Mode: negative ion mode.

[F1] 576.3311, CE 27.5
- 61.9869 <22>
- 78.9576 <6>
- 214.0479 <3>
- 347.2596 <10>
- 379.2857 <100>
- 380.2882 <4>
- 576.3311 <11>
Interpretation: Ion formula C28H51NO9P-; adduct and structure open. Likely class: Glycerophospholipids. (p = 0.92).

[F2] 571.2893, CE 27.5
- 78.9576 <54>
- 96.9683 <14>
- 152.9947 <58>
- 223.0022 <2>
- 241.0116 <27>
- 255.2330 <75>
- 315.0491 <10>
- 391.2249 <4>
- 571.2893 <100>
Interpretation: Main product ions: 255.2330 C16H31O2-, 241.0116 C6H10O8P-. [M-H]- of LPI 16:0, C25H49O12P (rule-based lipid annotation). Branching and the place of the chain on the backbone are not determined.

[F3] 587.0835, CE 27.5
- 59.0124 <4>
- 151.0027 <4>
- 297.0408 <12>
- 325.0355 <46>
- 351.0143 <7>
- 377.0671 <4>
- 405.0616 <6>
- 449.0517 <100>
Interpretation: Assigned ions: 449.0517 C23H13O10-, 405.0616 C22H13O8-, 325.0355 C17H9O7-, 297.0408 C16H9O6-. Likely formula C30H20O13 ([M-H]-, ion C30H19O13-). (p = 0.96).

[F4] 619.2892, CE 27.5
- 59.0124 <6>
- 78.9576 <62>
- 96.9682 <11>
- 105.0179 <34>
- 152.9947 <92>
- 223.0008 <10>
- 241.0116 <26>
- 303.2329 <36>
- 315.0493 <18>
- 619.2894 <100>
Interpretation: Fragments: 303.2329 C20H31O2-, 241.0116 C6H10O8P-. [M-H]- of LPI 20:4, C29H49O12P (rule-based lipid annotation).

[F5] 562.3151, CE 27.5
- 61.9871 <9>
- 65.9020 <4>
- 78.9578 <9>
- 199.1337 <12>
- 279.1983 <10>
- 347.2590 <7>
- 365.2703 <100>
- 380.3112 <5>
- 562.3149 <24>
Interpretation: Peaks explained: 365.2703 C22H37O4-, 347.2590 C22H35O3-, 199.1337 C11H19O3-. Likely formula C27H50NO9P ([M-H]-, ion C27H49NO9P-). Likely class: Glycerophospholipids. (p = 0.96).

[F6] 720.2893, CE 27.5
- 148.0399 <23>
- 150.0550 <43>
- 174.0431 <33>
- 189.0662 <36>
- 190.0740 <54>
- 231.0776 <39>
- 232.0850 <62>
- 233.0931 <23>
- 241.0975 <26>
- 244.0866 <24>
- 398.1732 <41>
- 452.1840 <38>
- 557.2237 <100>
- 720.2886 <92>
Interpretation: Level 4: C36H42F2N7O5P | [M-H]-.

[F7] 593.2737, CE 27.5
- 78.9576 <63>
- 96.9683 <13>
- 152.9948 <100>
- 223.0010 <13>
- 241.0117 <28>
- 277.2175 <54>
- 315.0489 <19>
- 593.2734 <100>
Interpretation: Peaks explained: 315.0489 C9H16O10P-, 277.2175 C18H29O2-, 241.0117 C6H10O8P-. [M-H]- of LPI 18:3, C27H47O12P (rule-based lipid annotation). Double-bond position and branching are not determined.

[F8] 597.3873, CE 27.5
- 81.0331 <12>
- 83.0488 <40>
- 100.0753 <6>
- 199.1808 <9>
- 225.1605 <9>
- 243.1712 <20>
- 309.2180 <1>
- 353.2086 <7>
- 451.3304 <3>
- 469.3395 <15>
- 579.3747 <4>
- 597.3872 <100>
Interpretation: Assigned ions: 469.3395 C24H45N4O5-, 243.1712 C12H23N2O3-, 225.1605 C12H21N2O2-. Likely formula C30H54N4O8 ([M-H]-, ion C30H53N4O8-). (p = 1.00).
Ranked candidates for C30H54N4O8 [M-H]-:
O=C(O)CCCCC(=O)NCCCCCCNC(=O)CCCCC(=O)NCCCCCCNC(=O)CCCCC(=O)O (in silico) 16%
O=C(O)CCCCCNC(=O)CCCCCNC(=O)CCCCCNC(=O)CCCCCNC(=O)CCCCC(=O)O 7%
other 77%

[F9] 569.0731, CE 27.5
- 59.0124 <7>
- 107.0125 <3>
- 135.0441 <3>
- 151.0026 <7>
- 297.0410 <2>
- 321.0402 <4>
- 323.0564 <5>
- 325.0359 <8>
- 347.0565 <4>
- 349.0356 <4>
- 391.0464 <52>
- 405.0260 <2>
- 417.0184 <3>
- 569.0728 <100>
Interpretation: Likely formula C30H18O12 ([M-H]-, ion C30H17O12-). (p = 0.98).

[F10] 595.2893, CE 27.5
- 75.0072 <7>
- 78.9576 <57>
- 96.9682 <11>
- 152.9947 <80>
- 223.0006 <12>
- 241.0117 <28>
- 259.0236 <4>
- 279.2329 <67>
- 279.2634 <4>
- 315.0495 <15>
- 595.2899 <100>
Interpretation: Level 3: LPI 18:2 | C27H49O12P | [M-H]-.

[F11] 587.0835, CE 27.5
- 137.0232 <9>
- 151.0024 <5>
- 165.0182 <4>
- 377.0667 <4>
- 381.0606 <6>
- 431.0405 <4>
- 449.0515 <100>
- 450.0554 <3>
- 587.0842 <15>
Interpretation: Likely formula C30H20O13 ([M-H]-, ion C30H19O13-). (p = 0.95).

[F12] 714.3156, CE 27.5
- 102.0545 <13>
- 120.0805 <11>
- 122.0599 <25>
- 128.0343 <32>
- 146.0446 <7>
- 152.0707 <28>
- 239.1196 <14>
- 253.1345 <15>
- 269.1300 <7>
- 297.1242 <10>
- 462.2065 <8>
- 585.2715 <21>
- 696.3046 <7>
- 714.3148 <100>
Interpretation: Likely formula C38H45N5O9 ([M-H]-, ion C38H44N5O9-). (p = 0.92).

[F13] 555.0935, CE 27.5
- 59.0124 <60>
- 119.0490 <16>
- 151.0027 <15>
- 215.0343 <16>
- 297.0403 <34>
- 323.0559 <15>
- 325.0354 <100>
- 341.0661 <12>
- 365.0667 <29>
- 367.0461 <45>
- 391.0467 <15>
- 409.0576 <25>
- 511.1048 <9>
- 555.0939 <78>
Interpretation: Peaks explained: 367.0461 C19H11O8-, 325.0354 C17H9O7-, 297.0403 C16H9O6-. Likely formula C30H20O11 ([M-H]-, ion C30H19O11-). Likely class: Flavonoids. (p = 0.99).

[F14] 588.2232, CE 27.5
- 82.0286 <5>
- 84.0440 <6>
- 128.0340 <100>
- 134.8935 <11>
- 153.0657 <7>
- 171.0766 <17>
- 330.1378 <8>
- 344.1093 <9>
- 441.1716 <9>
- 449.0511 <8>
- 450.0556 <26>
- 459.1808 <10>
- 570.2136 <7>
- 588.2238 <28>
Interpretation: Best formula C26H32FN7O8 as [M-H]-; not identified further.

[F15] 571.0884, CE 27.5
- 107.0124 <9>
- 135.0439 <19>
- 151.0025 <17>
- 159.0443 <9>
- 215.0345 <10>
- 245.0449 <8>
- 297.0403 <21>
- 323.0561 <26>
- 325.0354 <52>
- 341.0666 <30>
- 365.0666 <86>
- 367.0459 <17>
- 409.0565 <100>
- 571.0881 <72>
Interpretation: Fragments: 409.0565 C21H13O9-, 365.0666 C20H13O7-. Ion formula C30H19O12-; adduct and structure open. (p = 1.00).

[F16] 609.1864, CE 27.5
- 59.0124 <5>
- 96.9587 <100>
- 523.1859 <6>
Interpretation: Main product ions: 523.1859 C28H24FN8S-, 96.9587 CH2FS2-. Level 4: C28H31FN8O3S2 | [M-H]-.

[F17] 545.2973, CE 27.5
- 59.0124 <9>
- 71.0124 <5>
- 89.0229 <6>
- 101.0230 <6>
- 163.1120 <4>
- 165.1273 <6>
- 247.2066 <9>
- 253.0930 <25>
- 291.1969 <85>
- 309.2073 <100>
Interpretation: Fragment formulas: 309.2073 C18H29O4-, 291.1969 C18H27O3-, 253.0930 C9H17O8-, 247.2066 C17H27O-. Ion formula C27H45O11-; adduct and structure open. (p = 0.96).

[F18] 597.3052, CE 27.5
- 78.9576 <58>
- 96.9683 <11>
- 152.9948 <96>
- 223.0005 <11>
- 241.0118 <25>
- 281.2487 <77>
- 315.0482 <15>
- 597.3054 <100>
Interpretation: Fragments: 281.2487 C18H33O2-, 241.0118 C6H10O8P-. Lipid: LPI 18:1 (C27H51O12P, [M-H]-). Double-bond position and branching are not determined.

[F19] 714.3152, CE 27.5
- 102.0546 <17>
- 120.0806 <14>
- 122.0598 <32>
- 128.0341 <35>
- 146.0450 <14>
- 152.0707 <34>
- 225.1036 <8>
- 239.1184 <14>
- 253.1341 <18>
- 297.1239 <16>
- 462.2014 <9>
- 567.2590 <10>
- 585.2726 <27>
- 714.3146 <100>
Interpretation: Likely formula C38H45N5O9 ([M-H]-, ion C38H44N5O9-). (p = 0.91).

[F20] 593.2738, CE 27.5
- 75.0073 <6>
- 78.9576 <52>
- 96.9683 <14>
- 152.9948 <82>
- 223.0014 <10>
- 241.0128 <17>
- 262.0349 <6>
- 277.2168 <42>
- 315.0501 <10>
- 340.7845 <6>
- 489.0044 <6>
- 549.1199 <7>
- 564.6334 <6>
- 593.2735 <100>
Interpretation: Assigned ions: 315.0501 C9H16O10P-, 241.0128 C6H10O8P-, 223.0014 C6H8O7P-. Lipid: LPI 18:3 (C27H47O12P, [M-H]-). The chain is known only by its carbons and double bonds.

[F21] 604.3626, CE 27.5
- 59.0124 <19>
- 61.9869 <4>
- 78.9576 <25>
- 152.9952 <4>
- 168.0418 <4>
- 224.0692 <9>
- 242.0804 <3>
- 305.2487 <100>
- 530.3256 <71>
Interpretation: Lipid LPC 20:3 (C28H52NO7P, [M+CH3COO]-); chains and positions are not fixed. (p = 0.96).

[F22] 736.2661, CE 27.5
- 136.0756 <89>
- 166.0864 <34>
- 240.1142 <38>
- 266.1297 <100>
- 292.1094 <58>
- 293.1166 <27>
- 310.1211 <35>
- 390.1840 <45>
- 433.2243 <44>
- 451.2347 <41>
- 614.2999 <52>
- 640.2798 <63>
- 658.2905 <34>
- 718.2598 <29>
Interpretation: Level 4: C35H41FN7O8P | [M-H]-.

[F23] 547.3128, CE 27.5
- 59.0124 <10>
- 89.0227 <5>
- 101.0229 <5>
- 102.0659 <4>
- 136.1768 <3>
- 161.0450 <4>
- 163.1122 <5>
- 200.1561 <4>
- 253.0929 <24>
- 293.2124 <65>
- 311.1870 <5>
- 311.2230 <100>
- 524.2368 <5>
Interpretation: Fragments: 311.2230 C18H31O4-, 293.2124 C18H29O3-, 253.0929 C9H17O8-, 163.1122 C11H15O-. Ion formula C27H47O11-; adduct and structure open. (p = 0.91).

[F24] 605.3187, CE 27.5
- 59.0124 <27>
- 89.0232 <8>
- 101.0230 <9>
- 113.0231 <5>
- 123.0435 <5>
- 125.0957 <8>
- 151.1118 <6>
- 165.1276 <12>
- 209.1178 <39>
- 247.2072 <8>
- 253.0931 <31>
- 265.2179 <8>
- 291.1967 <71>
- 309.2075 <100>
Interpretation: Fragments: 309.2075 C18H29O4-, 291.1967 C18H27O3-, 265.2179 C17H29O2-, 253.0931 C9H17O8-. Ion formula C29H49O13-; adduct and structure open. (p = 0.91).

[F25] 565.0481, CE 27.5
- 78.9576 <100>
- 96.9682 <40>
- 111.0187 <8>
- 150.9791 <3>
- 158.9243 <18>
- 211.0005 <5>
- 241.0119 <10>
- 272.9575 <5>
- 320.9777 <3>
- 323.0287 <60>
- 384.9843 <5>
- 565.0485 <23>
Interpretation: Neutral losses: C6H12O6 (a hexose) to 384.9843. [M-H]- of Uridine diphosphate glucose (C15H24N2O17P2); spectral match. O=c1ccn(C2OC(COP(=O)(O)OP(=O)(O)OC3OC(CO)C(O)C(O)C3O)C(O)C2O)c(=O)[nH]1 Stereochemistry is not determined.

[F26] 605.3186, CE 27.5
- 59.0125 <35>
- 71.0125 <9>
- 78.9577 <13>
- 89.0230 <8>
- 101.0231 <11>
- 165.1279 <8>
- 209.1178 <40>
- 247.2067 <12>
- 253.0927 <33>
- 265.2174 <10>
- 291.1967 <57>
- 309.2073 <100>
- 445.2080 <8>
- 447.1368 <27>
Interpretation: Assigned ions: 309.2073 C18H29O4-, 291.1967 C18H27O3-, 265.2174 C17H29O2-, 253.0927 C9H17O8-, 247.2067 C17H27O-, 209.1178 C12H17O3-. Ion formula C29H49O13-; adduct and structure open. (p = 0.91).

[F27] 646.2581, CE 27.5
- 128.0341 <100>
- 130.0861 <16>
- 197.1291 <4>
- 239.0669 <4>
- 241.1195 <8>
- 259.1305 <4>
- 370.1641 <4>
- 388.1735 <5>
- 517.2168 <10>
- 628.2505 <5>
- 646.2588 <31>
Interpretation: Fragment formulas: 628.2505 C33H32F2N7O4-, 241.1195 C11H17N2O4-, 197.1291 C10H17N2O2-. Best formula C33H35F2N7O5 as [M-H]-; not identified further.

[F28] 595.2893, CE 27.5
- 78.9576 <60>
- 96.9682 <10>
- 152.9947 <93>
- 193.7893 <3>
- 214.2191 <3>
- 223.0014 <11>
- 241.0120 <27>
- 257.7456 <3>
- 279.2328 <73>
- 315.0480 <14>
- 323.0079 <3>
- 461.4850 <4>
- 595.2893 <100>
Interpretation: Main product ions: 279.2328 C18H31O2-, 241.0120 C6H10O8P-, 223.0014 C6H8O7P-. Lipid: LPI 18:2 (C27H49O12P, [M-H]-). Double-bond position and branching are not determined.

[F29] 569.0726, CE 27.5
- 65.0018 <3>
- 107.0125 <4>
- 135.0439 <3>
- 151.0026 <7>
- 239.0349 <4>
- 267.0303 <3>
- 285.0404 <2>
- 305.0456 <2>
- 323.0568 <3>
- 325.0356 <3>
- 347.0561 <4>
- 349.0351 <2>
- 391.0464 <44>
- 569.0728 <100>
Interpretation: Fragments: 391.0464 C21H11O8-, 347.0561 C20H11O6-, 323.0568 C18H11O6-. Likely formula C30H18O12 ([M-H]-, ion C30H17O12-). (p = 0.96).

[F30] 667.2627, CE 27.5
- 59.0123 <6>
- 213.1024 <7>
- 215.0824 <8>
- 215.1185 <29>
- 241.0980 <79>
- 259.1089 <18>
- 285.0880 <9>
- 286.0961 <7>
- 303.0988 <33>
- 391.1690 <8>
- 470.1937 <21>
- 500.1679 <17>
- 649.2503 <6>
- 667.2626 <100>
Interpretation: Best formula C32H35F3N8O5 as [M-H]-; not identified further.

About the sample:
Source given for the study: Physcomitrium patens
Instrument: Q Exactive
Title: Reference metabolome of Physcomitrium patens, several tissues, redundant spectra removed
